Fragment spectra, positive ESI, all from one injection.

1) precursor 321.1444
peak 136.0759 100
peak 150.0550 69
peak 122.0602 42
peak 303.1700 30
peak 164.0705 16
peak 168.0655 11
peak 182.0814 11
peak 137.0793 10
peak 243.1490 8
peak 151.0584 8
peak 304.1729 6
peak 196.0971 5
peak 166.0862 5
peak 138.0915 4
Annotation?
Best ion formula, uncertain: C16H21N2O5+. Another ion of the same compound would help confirm this. RT = 154 s.
Assigned peaks: 243.1490: C15H19N2O+ (loss of CH2O4); 196.0971: C10H14NO3+; 182.0814: C9H12NO3+; 168.0655: C8H10NO3+; 166.0862: C9H12NO2+; 164.0705: C9H10NO2+; 150.0550: C8H8NO2+; 136.0759: C8H10NO+; 122.0602: C7H8NO+

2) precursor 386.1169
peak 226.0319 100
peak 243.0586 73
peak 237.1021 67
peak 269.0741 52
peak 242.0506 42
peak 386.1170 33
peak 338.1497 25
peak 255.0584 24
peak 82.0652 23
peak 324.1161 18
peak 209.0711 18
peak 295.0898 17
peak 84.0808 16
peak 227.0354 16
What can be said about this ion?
Level 4: C19H19N3O4S | [M+H]+. RT = 155 s.
Assigned peaks: 386.1170: C19H20N3O4S+ (precursor); 338.1497: C19H20N3O3+ (loss of OS); 324.1161: C18H18N3OS+ (loss of CH2O3); 295.0898: C17H15N2OS+ (loss of C2H5NO3); 269.0741: C15H13N2OS+; 255.0584: C14H11N2OS+; 243.0586: C13H11N2OS+; 242.0506: C13H10N2OS+•; 237.1021: C15H13N2O+; 226.0319: C13H8NOS+; 209.0711: C13H9N2O+; 84.0808: C5H10N+; 82.0652: C5H8N+

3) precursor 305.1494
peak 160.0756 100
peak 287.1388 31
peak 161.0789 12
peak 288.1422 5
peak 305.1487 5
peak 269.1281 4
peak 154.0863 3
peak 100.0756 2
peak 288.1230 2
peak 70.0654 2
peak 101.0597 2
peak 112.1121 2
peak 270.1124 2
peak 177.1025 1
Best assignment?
Ion C16H21N2O4+, likely [M+H]+ of C16H20N2O4; structure open. Likely class: Indoles and derivatives. RT = 156 s.
Assigned peaks: 305.1487: C16H21N2O4+ (precursor); 287.1388: C16H19N2O3+ (loss of H2O); 269.1281: C16H17N2O2+ (loss of 2 H2O); 160.0756: C10H10NO+
Ranked candidates for C16H20N2O4 [M+H]+: O=C(O)CCCCC(=O)NCCc1c[nH]c2ccc(O)cc12 (in silico), p=20%; not listed, p=80%

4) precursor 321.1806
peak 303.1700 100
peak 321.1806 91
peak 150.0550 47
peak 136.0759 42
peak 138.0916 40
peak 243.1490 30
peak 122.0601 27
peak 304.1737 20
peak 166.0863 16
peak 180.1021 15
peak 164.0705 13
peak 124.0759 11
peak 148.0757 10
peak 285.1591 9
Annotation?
Best ion formula, uncertain: C17H25N2O4+. RT = 156 s.
Assigned peaks: 321.1806: C17H25N2O4+ (precursor); 303.1700: C17H23N2O3+ (loss of H2O); 285.1591: C17H21N2O2+ (loss of 2 H2O); 243.1490: C15H19N2O+ (loss of C2H6O3); 180.1021: C10H14NO2+; 166.0863: C9H12NO2+; 164.0705: C9H10NO2+; 150.0550: C8H8NO2+; 148.0757: C9H10NO+; 138.0916: C8H12NO+; 136.0759: C8H10NO+; 124.0759: C7H10NO+; 122.0601: C7H8NO+

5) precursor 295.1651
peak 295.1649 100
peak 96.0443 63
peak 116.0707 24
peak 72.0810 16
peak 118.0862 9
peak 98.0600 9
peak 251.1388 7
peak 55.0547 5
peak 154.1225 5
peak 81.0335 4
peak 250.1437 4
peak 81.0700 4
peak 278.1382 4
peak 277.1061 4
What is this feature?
Ion formula C15H23N2O4+; adduct and structure open. RT = 157 s.
Assigned peaks: 295.1649: C15H23N2O4+ (precursor); 278.1382: C15H20NO4+ (loss of NH3); 251.1388: C13H19N2O3+ (loss of C2H4O); 250.1437: C14H20NO3+ (loss of CH3NO); 154.1225: C9H16NO+; 118.0862: C5H12NO2+; 116.0707: C5H10NO2+; 98.0600: C5H8NO+; 96.0443: C5H6NO+; 81.0700: C6H9+; 81.0335: C5H5O+; 72.0810: C4H10N+; 55.0547: C4H7+

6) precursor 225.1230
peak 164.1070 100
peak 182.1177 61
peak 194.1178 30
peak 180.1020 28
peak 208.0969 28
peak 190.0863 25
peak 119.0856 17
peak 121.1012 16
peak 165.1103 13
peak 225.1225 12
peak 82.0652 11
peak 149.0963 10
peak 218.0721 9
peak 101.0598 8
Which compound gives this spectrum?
Ion formula C11H17N2O3+; adduct and structure open. RT = 158 s.
Assigned peaks: 225.1225: C11H17N2O3+ (precursor); 208.0969: C11H14NO3+ (loss of NH3); 190.0863: C11H12NO2+ (loss of H2O + NH3); 182.1177: C10H16NO2+ (loss of HNCO); 180.1020: C10H14NO2+ (loss of CH3NO); 164.1070: C10H14NO+ (loss of CH3NO2); 149.0963: C10H13O+ (loss of CH4N2O2); 121.1012: C9H13+; 119.0856: C9H11+; 101.0598: C5H9O2+; 82.0652: C5H8N+

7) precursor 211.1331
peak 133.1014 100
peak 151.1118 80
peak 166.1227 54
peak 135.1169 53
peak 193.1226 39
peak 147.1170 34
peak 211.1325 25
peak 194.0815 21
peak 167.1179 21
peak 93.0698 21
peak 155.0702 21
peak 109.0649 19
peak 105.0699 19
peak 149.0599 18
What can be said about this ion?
Ion C12H19O3+, likely [M+H]+ of C12H18O3; structure open. RT = 158 s.
Assigned peaks: 211.1325: C12H19O3+ (precursor); 193.1226: C12H17O2+ (loss of H2O); 155.0702: C8H11O3+ (loss of C4H8); 151.1118: C10H15O+ (loss of C2H4O2); 149.0599: C9H9O2+ (loss of C3H10O); 147.1170: C11H15+ (loss of CH2O2 + H2O); 135.1169: C10H15+ (loss of C2H4O3); 133.1014: C10H13+ (loss of C2H6O3); 109.0649: C7H9O+; 105.0699: C8H9+; 93.0698: C7H9+
Ranked candidates for C12H18O3 [M+H]+: Jasmonic acid, CCC=CCC1C(=O)CCC1CC(=O)O, p=32%; Botryosphaerinone, CCC=CCC1CC(=O)CC1CC(=O)O, p=3%; not listed, p=65%

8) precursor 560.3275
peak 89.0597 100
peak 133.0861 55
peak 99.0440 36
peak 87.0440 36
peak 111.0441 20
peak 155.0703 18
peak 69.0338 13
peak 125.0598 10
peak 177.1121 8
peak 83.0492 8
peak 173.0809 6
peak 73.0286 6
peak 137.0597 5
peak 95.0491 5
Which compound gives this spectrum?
Ion C24H50NO13+, likely [M+NH4]+ of C24H46O13; structure open. RT = 159 s.
Assigned peaks: 177.1121: C8H17O4+; 173.0809: C8H13O4+; 155.0703: C8H11O3+; 137.0597: C8H9O2+; 133.0861: C6H13O3+; 125.0598: C7H9O2+; 111.0441: C6H7O2+; 99.0440: C5H7O2+; 95.0491: C6H7O+; 89.0597: C4H9O2+; 87.0440: C4H7O2+; 83.0492: C5H7O+; 73.0286: C3H5O2+; 69.0338: C4H5O+

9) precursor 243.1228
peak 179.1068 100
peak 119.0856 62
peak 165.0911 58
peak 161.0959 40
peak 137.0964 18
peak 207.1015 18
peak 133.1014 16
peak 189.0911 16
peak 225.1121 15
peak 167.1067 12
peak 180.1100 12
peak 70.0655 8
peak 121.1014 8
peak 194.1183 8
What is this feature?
Ion formula C12H19O5+; adduct and structure open. RT = 159 s.
Assigned peaks: 225.1121: C12H17O4+ (loss of H2O); 207.1015: C12H15O3+ (loss of 2 H2O); 189.0911: C12H13O2+ (loss of 3 H2O); 179.1068: C11H15O2+ (loss of CH2O2 + H2O); 167.1067: C10H15O2+ (loss of C2H4O3); 165.0911: C10H13O2+ (loss of C2H6O3); 161.0959: C11H13O+ (loss of CH6O4); 137.0964: C9H13O+; 133.1014: C10H13+; 121.1014: C9H13+; 119.0856: C9H11+

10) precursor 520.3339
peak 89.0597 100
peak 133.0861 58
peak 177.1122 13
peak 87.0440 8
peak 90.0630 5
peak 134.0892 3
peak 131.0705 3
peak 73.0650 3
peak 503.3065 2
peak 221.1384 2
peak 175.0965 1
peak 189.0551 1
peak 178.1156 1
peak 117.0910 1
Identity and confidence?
C22H46O12, seen as [M+NH4]+. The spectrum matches undecaethylene glycol, OCCOCCOCCOCCOCCOCCOCCOCCOCCOCCOCCO (MSI level 2). Stereochemistry is not determined. RT = 161 s.
Assigned peaks: 503.3065: C22H47O12+ (loss of NH3); 221.1384: C10H21O5+; 177.1122: C8H17O4+; 175.0965: C8H15O4+; 133.0861: C6H13O3+; 131.0705: C6H11O3+; 89.0597: C4H9O2+; 87.0440: C4H7O2+; 73.0650: C4H9O+

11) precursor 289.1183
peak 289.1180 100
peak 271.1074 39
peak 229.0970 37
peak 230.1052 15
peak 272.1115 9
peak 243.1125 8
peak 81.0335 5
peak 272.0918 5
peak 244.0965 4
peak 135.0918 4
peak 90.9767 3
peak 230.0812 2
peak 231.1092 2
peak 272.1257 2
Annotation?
Ion C15H17N2O4+, likely [M+H]+ of C15H16N2O4; structure open. RT = 161 s.
Assigned peaks: 289.1180: C15H17N2O4+ (precursor); 272.0918: C15H14NO4+ (loss of NH3); 271.1074: C15H15N2O3+ (loss of H2O); 244.0965: C14H14NO3+ (loss of CH3NO); 243.1125: C14H15N2O2+ (loss of CH2O2); 230.1052: C13H14N2O2+•; 230.0812: C13H12NO3+ (loss of C2H5NO); 229.0970: C13H13N2O2+ (loss of C2H4O2); 135.0918: C8H11N2+; 81.0335: C5H5O+

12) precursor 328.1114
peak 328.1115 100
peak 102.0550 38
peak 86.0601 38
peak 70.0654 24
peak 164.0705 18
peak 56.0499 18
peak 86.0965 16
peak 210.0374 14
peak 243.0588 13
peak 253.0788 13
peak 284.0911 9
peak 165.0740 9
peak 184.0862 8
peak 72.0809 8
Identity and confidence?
Best ion formula, uncertain: C17H18N3O2S+. RT = 161 s.
Assigned peaks: 328.1115: C17H18N3O2S+ (precursor); 253.0788: C15H13N2S+ (loss of C2H5NO2); 243.0588: C13H11N2OS+ (loss of C4H7NO); 210.0374: C13H8NS+; 184.0862: C11H10N3+; 164.0705: C9H10NO2+; 102.0550: C4H8NO2+; 86.0965: C5H12N+; 86.0601: C4H8NO+; 72.0809: C4H10N+; 70.0654: C4H8N+; 56.0499: C3H6N+

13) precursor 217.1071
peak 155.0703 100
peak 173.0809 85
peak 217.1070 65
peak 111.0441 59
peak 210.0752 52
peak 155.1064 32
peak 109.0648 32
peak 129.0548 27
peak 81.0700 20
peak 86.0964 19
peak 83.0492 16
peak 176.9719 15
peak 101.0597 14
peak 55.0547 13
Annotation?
Precursor ion composition C10H17O5+; no structure assigned. RT = 163 s.
Assigned peaks: 217.1070: C10H17O5+ (precursor); 173.0809: C8H13O4+ (loss of C2H4O); 155.1064: C9H15O2+ (loss of CH2O3); 155.0703: C8H11O3+ (loss of C2H6O2); 129.0548: C6H9O3+ (loss of C4H8O2); 111.0441: C6H7O2+; 109.0648: C7H9O+; 101.0597: C5H9O2+; 83.0492: C5H7O+; 81.0700: C6H9+; 55.0547: C4H7+

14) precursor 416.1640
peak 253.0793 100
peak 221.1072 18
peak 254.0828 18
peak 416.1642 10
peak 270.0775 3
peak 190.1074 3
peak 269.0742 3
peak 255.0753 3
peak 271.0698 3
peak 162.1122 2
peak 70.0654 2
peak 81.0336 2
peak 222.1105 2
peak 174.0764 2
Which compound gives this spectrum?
Ion C21H26N3O4S+, likely [M+H]+ of C21H25N3O4S; structure open. Likely class: Benzothiazepines. RT = 163 s.
Assigned peaks: 416.1642: C21H26N3O4S+ (precursor); 253.0793: C15H13N2S+; 221.1072: C15H13N2+

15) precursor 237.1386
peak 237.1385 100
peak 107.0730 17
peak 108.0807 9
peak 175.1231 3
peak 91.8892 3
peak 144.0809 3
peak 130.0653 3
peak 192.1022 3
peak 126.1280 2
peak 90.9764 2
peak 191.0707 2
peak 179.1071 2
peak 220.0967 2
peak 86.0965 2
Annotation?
Ion formula C16H17N2+; adduct and structure open. RT = 164 s.
Assigned peaks: 237.1385: C16H17N2+ (precursor); 144.0809: C10H10N+ (loss of C6H7N); 130.0653: C9H8N+; 108.0807: C7H10N+; 107.0730: C7H9N+•

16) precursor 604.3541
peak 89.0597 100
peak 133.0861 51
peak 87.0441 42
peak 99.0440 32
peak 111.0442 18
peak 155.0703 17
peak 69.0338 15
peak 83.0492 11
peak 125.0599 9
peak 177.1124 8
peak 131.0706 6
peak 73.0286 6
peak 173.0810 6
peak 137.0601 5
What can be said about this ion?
Ion C26H54NO14+, likely [M+NH4]+ of C26H50O14; structure open. RT = 164 s.
Assigned peaks: 177.1124: C8H17O4+; 173.0810: C8H13O4+; 155.0703: C8H11O3+; 137.0601: C8H9O2+; 133.0861: C6H13O3+; 131.0706: C6H11O3+; 125.0599: C7H9O2+; 111.0442: C6H7O2+; 99.0440: C5H7O2+; 89.0597: C4H9O2+; 87.0441: C4H7O2+; 83.0492: C5H7O+; 73.0286: C3H5O2+; 69.0338: C4H5O+

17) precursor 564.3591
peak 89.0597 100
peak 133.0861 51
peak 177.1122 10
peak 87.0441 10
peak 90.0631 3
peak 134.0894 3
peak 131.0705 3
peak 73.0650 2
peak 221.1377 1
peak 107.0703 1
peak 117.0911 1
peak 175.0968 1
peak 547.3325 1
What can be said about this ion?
Putatively dodecaethylene glycol (C24H50O13, [M+NH4]+): OCCOCCOCCOCCOCCOCCOCCOCCOCCOCCOCCOCCO. Class: Organooxygen compounds. RT = 164 s.
Assigned peaks: 547.3325: C24H51O13+ (loss of NH3); 221.1377: C10H21O5+; 177.1122: C8H17O4+; 175.0968: C8H15O4+; 133.0861: C6H13O3+; 131.0705: C6H11O3+; 117.0911: C6H13O2+; 89.0597: C4H9O2+; 87.0441: C4H7O2+; 73.0650: C4H9O+

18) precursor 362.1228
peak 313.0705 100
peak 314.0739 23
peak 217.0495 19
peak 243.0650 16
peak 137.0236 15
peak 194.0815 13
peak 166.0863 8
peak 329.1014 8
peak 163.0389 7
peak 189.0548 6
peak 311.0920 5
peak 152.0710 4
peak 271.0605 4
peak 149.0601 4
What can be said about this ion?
Ion C18H20NO7+, likely [M+NH4]+ of C18H16O7; structure open. RT = 165 s.
Assigned peaks: 313.0705: C17H13O6+ (loss of CH7NO); 243.0650: C14H11O4+; 217.0495: C12H9O4+; 194.0815: C10H12NO3+; 189.0548: C11H9O3+; 166.0863: C9H12NO2+; 163.0389: C9H7O3+; 152.0710: C8H10NO2+; 137.0236: C7H5O3+

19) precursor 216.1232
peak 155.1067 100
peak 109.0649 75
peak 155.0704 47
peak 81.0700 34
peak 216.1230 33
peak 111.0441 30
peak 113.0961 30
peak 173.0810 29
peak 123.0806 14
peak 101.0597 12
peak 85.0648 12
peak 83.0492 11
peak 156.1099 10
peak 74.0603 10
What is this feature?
Ion formula C10H18NO4+; adduct and structure open. RT = 165 s.
Assigned peaks: 216.1230: C10H18NO4+ (precursor); 173.0810: C8H13O4+ (loss of C2H5N); 155.1067: C9H15O2+ (loss of CH3NO2); 155.0704: C8H11O3+ (loss of C2H7NO); 123.0806: C8H11O+ (loss of C2H7NO3); 113.0961: C7H13O+; 111.0441: C6H7O2+; 109.0649: C7H9O+; 101.0597: C5H9O2+; 85.0648: C5H9O+; 83.0492: C5H7O+; 81.0700: C6H9+; 74.0603: C3H8NO+

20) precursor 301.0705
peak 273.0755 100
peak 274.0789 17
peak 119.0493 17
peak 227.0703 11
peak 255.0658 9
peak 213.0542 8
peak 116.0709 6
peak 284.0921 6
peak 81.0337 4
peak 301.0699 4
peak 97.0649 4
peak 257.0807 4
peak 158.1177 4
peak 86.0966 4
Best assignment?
Ion formula C16H13O6+; adduct and structure open. RT = 166 s.
Assigned peaks: 301.0699: C16H13O6+ (precursor); 273.0755: C15H13O5+ (loss of CO); 255.0658: C15H11O4+ (loss of CH2O2); 227.0703: C14H11O3+ (loss of C2H2O3); 213.0542: C13H9O3+ (loss of C3H4O3); 119.0493: C8H7O+; 81.0337: C5H5O+

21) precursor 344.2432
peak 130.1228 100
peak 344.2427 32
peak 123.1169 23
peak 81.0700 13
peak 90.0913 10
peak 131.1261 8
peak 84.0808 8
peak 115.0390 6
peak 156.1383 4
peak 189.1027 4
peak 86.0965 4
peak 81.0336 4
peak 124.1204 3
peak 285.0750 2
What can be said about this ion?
Ion C18H34NO5+, likely [M+H]+ of C18H33NO5; structure open. RT = 166 s.
Assigned peaks: 344.2427: C18H34NO5+ (precursor); 156.1383: C9H18NO+; 130.1228: C7H16NO+; 123.1169: C9H15+; 115.0390: C5H7O3+; 90.0913: C4H12NO+; 84.0808: C5H10N+; 81.0700: C6H9+

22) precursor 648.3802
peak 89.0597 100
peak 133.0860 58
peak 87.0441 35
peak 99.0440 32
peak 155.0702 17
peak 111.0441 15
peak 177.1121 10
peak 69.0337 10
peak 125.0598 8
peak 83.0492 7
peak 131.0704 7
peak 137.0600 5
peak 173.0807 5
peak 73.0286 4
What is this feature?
Ion C28H58NO15+, likely [M+NH4]+ of C28H54O15; structure open. RT = 167 s.
Assigned peaks: 177.1121: C8H17O4+; 173.0807: C8H13O4+; 155.0702: C8H11O3+; 137.0600: C8H9O2+; 133.0860: C6H13O3+; 131.0704: C6H11O3+; 125.0598: C7H9O2+; 111.0441: C6H7O2+; 99.0440: C5H7O2+; 89.0597: C4H9O2+; 87.0441: C4H7O2+; 83.0492: C5H7O+; 73.0286: C3H5O2+; 69.0337: C4H5O+
Ranked candidates for C28H54O15 [M+NH4]+: OCCOCCOCCOCCOCCOCCOC1COC2C(OCCOCCOCCOCCOCCO)COC12 (in silico), p=14%; not listed, p=86%

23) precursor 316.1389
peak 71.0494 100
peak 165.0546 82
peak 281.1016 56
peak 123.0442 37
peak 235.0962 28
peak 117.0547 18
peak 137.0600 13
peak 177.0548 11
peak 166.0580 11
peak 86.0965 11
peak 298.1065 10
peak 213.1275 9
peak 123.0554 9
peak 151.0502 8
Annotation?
Ion C14H22NO7+, likely [M+NH4]+ of C14H18O7; structure open. RT = 168 s.
Assigned peaks: 281.1016: C14H17O6+ (loss of H2O + NH3); 235.0962: C13H15O4+ (loss of CH7NO3); 165.0546: C9H9O3+; 137.0600: C8H9O2+; 123.0442: C7H7O2+; 117.0547: C5H9O3+; 71.0494: C4H7O+

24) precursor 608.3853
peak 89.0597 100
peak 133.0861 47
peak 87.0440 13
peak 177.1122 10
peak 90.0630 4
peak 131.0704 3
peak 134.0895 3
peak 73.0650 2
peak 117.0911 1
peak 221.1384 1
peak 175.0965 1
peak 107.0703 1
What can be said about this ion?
Level 3: C26H54O14 | [M+NH4]+ | HO-PEG13-OH or isomer | OCCOCCOCCOCCOCCOCCOCCOCCOCCOCCOCCOCCOCCO. RT = 168 s.
Assigned peaks: 221.1384: C10H21O5+; 177.1122: C8H17O4+; 133.0861: C6H13O3+; 117.0911: C6H13O2+; 89.0597: C4H9O2+; 87.0440: C4H7O2+; 73.0650: C4H9O+

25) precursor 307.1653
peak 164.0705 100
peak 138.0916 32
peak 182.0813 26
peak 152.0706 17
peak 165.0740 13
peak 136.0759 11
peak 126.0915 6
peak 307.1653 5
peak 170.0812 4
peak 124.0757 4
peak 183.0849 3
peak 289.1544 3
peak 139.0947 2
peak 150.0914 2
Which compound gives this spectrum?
Ion formula C16H23N2O4+; adduct and structure open. RT = 169 s.
Assigned peaks: 307.1653: C16H23N2O4+ (precursor); 182.0813: C9H12NO3+; 170.0812: C8H12NO3+; 164.0705: C9H10NO2+; 152.0706: C8H10NO2+; 138.0916: C8H12NO+; 136.0759: C8H10NO+; 126.0915: C7H12NO+

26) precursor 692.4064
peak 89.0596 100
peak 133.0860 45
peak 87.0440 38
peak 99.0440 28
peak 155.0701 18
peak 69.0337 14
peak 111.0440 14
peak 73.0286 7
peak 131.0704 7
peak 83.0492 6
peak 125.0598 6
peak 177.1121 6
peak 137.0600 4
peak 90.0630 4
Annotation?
Ion C30H62NO16+, likely [M+NH4]+ of C30H58O16; structure open. RT = 170 s.
Assigned peaks: 177.1121: C8H17O4+; 155.0701: C8H11O3+; 137.0600: C8H9O2+; 133.0860: C6H13O3+; 131.0704: C6H11O3+; 125.0598: C7H9O2+; 111.0440: C6H7O2+; 99.0440: C5H7O2+; 89.0596: C4H9O2+; 87.0440: C4H7O2+; 83.0492: C5H7O+; 73.0286: C3H5O2+; 69.0337: C4H5O+

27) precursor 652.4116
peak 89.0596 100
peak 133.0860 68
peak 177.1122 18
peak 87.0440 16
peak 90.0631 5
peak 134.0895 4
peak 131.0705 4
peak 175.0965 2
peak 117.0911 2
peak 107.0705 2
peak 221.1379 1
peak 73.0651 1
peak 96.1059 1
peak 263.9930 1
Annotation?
Level 3: C28H58O15 | [M+NH4]+ | HO-PEG14-OH or isomer | C(COCCOCCOCCOCCOCCOCCOCCOCCO)OCCOCCOCCOCCOCCO. RT = 171 s.
Assigned peaks: 221.1379: C10H21O5+; 177.1122: C8H17O4+; 175.0965: C8H15O4+; 133.0860: C6H13O3+; 131.0705: C6H11O3+; 117.0911: C6H13O2+; 89.0596: C4H9O2+; 87.0440: C4H7O2+; 73.0651: C4H9O+

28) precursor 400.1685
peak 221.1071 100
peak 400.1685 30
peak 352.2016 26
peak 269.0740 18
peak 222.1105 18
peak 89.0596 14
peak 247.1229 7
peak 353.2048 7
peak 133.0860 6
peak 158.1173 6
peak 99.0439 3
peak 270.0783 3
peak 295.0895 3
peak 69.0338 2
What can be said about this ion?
Level 3: C21H25N3O3S | [M+H]+ | Quetiapine Sulfoxide or isomer | [S+]1([O-])c2ccccc2N=C(N2CCN(CCOCCO)CC2)c2ccccc21. RT = 171 s.
Assigned peaks: 400.1685: C21H26N3O3S+ (precursor); 352.2016: C21H26N3O2+ (loss of OS); 295.0895: C17H15N2OS+; 269.0740: C15H13N2OS+; 247.1229: C17H15N2+; 221.1071: C15H13N2+; 158.1173: C8H16NO2+

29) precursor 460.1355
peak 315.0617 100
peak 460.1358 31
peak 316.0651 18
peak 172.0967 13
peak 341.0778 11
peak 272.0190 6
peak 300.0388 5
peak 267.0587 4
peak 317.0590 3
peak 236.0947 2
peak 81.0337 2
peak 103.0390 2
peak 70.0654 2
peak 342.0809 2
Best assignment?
Not annotated. RT = 172 s

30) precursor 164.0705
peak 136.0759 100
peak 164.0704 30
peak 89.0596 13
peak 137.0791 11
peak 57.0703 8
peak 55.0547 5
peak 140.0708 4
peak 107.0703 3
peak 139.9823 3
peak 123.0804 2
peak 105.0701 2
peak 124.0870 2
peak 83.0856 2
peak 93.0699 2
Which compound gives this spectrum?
Ion formula C9H10NO2+; adduct and structure open. RT = 173 s.
Assigned peaks: 164.0704: C9H10NO2+ (precursor); 136.0759: C8H10NO+ (loss of CO); 55.0547: C4H7+

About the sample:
Sample origin: Homo sapiens
MS platform: Q Exactive
Sample: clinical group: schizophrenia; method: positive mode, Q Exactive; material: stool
Title: Schizophrenia and aging study
Keywords: Metabolomics, Stool, LC/MS
